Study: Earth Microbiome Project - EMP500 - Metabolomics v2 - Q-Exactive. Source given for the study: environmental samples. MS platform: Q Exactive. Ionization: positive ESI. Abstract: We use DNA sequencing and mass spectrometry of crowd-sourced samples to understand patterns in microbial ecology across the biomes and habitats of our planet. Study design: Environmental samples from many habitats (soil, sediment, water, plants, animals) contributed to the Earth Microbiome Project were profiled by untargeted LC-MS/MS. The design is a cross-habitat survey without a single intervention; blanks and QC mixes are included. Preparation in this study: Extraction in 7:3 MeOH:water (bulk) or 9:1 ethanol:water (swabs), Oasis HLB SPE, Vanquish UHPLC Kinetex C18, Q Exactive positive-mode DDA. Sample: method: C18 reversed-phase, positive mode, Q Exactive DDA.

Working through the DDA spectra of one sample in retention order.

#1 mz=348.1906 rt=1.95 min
348.1890 1.00 "C16H27N3NaO4+ precursor"; 138.0527 0.50 "C5H9NNaO2+"; 84.0810 0.49 "C5H10N+"; 251.1366 0.46 "C11H20N2NaO3+ (C5H7NO lost)"; 70.0655 0.27 "C4H8N+"; 86.0965 0.24 "C5H12N+"; 120.0810 0.24 "C8H10N+"; 72.0811 0.20 "C4H10N+"; 110.0713 0.19 "C5H8N3+"; 129.1023 0.17 "C6H13N2O+"
Which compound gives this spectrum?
Ion C16H27N3NaO4+, likely [M+Na]+ of C16H27N3O4; structure open. Estimated probability 0.93.
Structure candidates for C16H27N3O4 [M+Na]+, most likely first: Ile-Pro-Pro, CCC(C)C(N)C(=O)N1CCCC1C(=O)N1CCCC1C(=O)O, p=0.17; Leu-Pro-Pro, CC(C)CC(N)C(=O)N1CCCC1C(=O)N1CCCC1C(=O)O, p=0.04; other, p=0.79

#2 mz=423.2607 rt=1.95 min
213.1235 1.00 "C10H17N2O3+"; 70.0655 0.76 "C4H8N+"; 183.1494 0.25 "C10H19N2O+"; 86.0965 0.19 "C5H12N+"; 211.1441 0.19 "C11H19N2O2+"; 129.1023 0.16 "C6H13N2O+"; 310.1761 0.16 "C15H24N3O4+"; 116.0707 0.15 "C5H10NO2+"; 136.0759 0.11 "C8H10NO+"; 423.2614 0.07 "C21H35N4O5+ precursor"
Best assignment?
Ion C21H35N4O5+, likely [M+H]+ of C21H34N4O5; structure open. Likely class: Polypeptides. Estimated probability 0.98.
Structure candidates for C21H34N4O5 [M+H]+, most likely first: CC(C)CC(N)C(=O)N1CCCC1C(=O)N1CCCC1C(=O)N1CCCC1C(=O)O (in silico), p=0.12; CCC(C)C(N)C(=O)N1CCCC1C(=O)N1CCCC1C(=O)N1CCCC1C(=O)O (in silico), p=0.09; other, p=0.79

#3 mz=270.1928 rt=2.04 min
242.1977 1.00 "C11H24N5O+ (CO lost)"; 157.1085 0.89 "C6H13N4O+"; 70.0655 0.80 "C4H8N+"; 112.0870 0.45 "C5H10N3+"; 183.1492 0.40 "C10H19N2O+ (C2H5N3O lost)"; 270.1927 0.39 "C12H24N5O2+ precursor"; 225.1714 0.24 "C11H21N4O+ (CH3NO lost)"; 86.0966 0.18 "C5H12N+"; 110.0713 0.12 "C5H8N3+"; 211.1442 0.11 "C11H19N2O2+ (CH5N3 lost)"
What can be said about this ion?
The ion is C12H24N5O2+. Likely class: Carboxylic acids and derivatives. Estimated probability 0.99.

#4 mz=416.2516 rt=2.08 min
86.0966 1.00 "C5H12N+"; 143.1179 0.26 "C7H15N2O+"; 133.0609 0.19 "C4H9N2O3+"; 246.1449 0.18 "C10H20N3O4+"; 171.1128 0.12 "C8H15N2O2+"; 136.0756 0.12 "C8H10NO+"; 70.0654 0.11 "C4H8N+"; 72.0811 0.08 "C4H10N+"; 110.0713 0.07 "C5H8N3+"; 84.0810 0.06 "C5H10N+"
What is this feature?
Ion C18H34N5O6+, likely [M+H]+ of C18H33N5O6; structure open. Estimated probability 0.95.

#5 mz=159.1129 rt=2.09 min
72.0811 1.00 "C4H10N+ (C3H5NO2 lost)"; 114.0914 0.88 "C6H12NO+ (CH3NO lost)"; 132.0808 0.72; 87.0554 0.60 "C3H7N2O+ (C4H8O lost)"; 60.0448 0.38 "C2H6NO+ (C5H9NO lost)"; 159.1133 0.27 "C7H15N2O2+ precursor"; 86.0965 0.25 "C5H12N+ (C2H3NO2 lost)"; 55.9349 0.19; 128.9509 0.17; 130.0652 0.16
Which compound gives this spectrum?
The ion is C7H15N2O2+. Estimated probability 0.99.

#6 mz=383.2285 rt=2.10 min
127.0867 1.00 "C6H11N2O+"; 70.0655 0.99 "C4H8N+"; 155.0815 0.55 "C7H11N2O2+"; 110.0713 0.32 "C5H8N3+"; 86.0966 0.21 "C5H12N+"; 213.1238 0.18 "C10H17N2O3+"; 229.1550 0.14 "C11H21N2O3+"; 136.0760 0.12 "C8H10NO+"; 270.1443 0.10 "C12H20N3O4+"; 72.0811 0.10 "C4H10N+"
What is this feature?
Ion C18H31N4O5+, likely [M+H]+ of C18H30N4O5; structure open. Likely class: Polypeptides. Estimated probability 0.96.

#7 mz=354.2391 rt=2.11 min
354.2392 1.00 "C18H32N3O4+ precursor"; 86.0966 0.16 "C5H12N+"; 241.1552 0.15 "C12H21N2O3+"; 110.0712 0.12 "C5H8N3+"; 70.0655 0.12 "C4H8N+"; 58.0656 0.11 "C3H8N+"; 84.0809 0.10 "C5H10N+"; 72.0812 0.06 "C4H10N+"; 156.0767 0.06 "C6H10N3O2+"; 129.1023 0.06 "C6H13N2O+"
Annotation?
The ion is C18H32N3O4+. Estimated probability 0.98.

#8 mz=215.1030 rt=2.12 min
72.0811 1.00 "C4H10N+"; 187.1077 0.73 "C8H15N2O3+ (CO lost)"; 142.0864 0.42 "C7H12NO2+ (C2H3NO2 lost)"; 127.0866 0.31 "C6H11N2O+ (C3H4O3 lost)"; 70.0655 0.28 "C4H8N+"; 88.0394 0.19 "C3H6NO2+"; 86.0965 0.17 "C5H12N+"; 169.0971 0.09 "C8H13N2O2+ (CH2O2 lost)"; 187.1431 0.08; 74.0603 0.06 "C3H8NO+"
Annotation?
The ion is C9H15N2O4+. Estimated probability 1.00.

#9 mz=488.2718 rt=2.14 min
86.0966 1.00 "C5H12N+"; 147.0764 0.77 "C5H11N2O3+"; 201.1234 0.72 "C9H17N2O3+"; 260.1603 0.35 "C11H22N3O4+"; 229.1185 0.33 "C10H17N2O4+"; 130.0499 0.28 "C5H8NO3+"; 70.0654 0.12 "C4H8N+"; 129.1022 0.11 "C6H13N2O+"; 84.0809 0.10 "C5H10N+"; 84.0447 0.05 "C4H6NO+"
What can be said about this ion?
Ion C21H38N5O8+, likely [M+H]+ of C21H37N5O8; structure open. Likely class: Polypeptides. Estimated probability 0.99.

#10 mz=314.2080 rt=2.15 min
70.0655 1.00 "C4H8N+"; 201.1234 0.92 "C9H17N2O3+"; 86.0966 0.32 "C5H12N+"; 183.1491 0.14 "C10H19N2O+"; 84.0810 0.12 "C5H10N+"; 211.1443 0.09 "C11H19N2O2+"; 314.2087 0.08 "C15H28N3O4+ precursor"; 110.0714 0.07; 129.1023 0.06 "C6H13N2O+"; 72.0812 0.06 "C4H10N+"
Identity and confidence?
Level 3: related to the [M+H]+ ion of diprotin A, CCC(C)C(N)C(=O)N1CCCC1C(=O)NC(C(=O)O)C(C)CC, with -C2H4 (-28.0313 Da). Likely C15H27N3O4, observed as [M+H]+. The scaffold is a hypothesis.

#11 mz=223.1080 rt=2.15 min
136.0758 1.00 "C8H10NO+ (C3H5NO2 lost)"; 160.0758 0.88 "C10H10NO+ (CH5NO2 lost)"; 178.0864 0.86 "C10H12NO2+ (CH3NO lost)"; 87.0555 0.77 "C3H7N2O+"; 223.1081 0.49 "C11H15N2O3+ precursor"; 135.0678 0.32 "C8H9NO+•"; 120.0808 0.30 "C8H10N+"; 60.0449 0.13 "C2H6NO+"; 121.0648 0.12 "C8H9O+"; 70.0291 0.10 "C3H4NO+"
Identity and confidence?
Best ion formula, uncertain: C11H15N2O3+. Estimated probability 0.87.

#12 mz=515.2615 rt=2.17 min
110.0713 1.00 "C5H8N3+"; 255.1453 0.77 "C11H19N4O3+"; 70.0655 0.40 "C4H8N+"; 136.0758 0.21 "C8H10NO+"; 235.1192 0.21 "C11H15N4O2+"; 209.1398 0.18 "C10H17N4O+"; 156.0770 0.14 "C6H10N3O2+"; 237.1348 0.14 "C11H17N4O2+"; 166.0611 0.11 "C7H8N3O2+"; 138.0662 0.09 "C6H8N3O+"
Identity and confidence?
Ion C25H35N6O6+, likely [M+H]+ of C25H34N6O6; structure open. Likely class: Polypeptides. Estimated probability 1.00.
Structure candidates for C25H34N6O6 [M+H]+, most likely first: CC(C)C(NC(=O)C(Cc1cnc[nH]1)NC(=O)C1CCCN1C(=O)C(N)Cc1ccc(O)cc1)C(=O)O (in silico), p=0.25; other, p=0.75
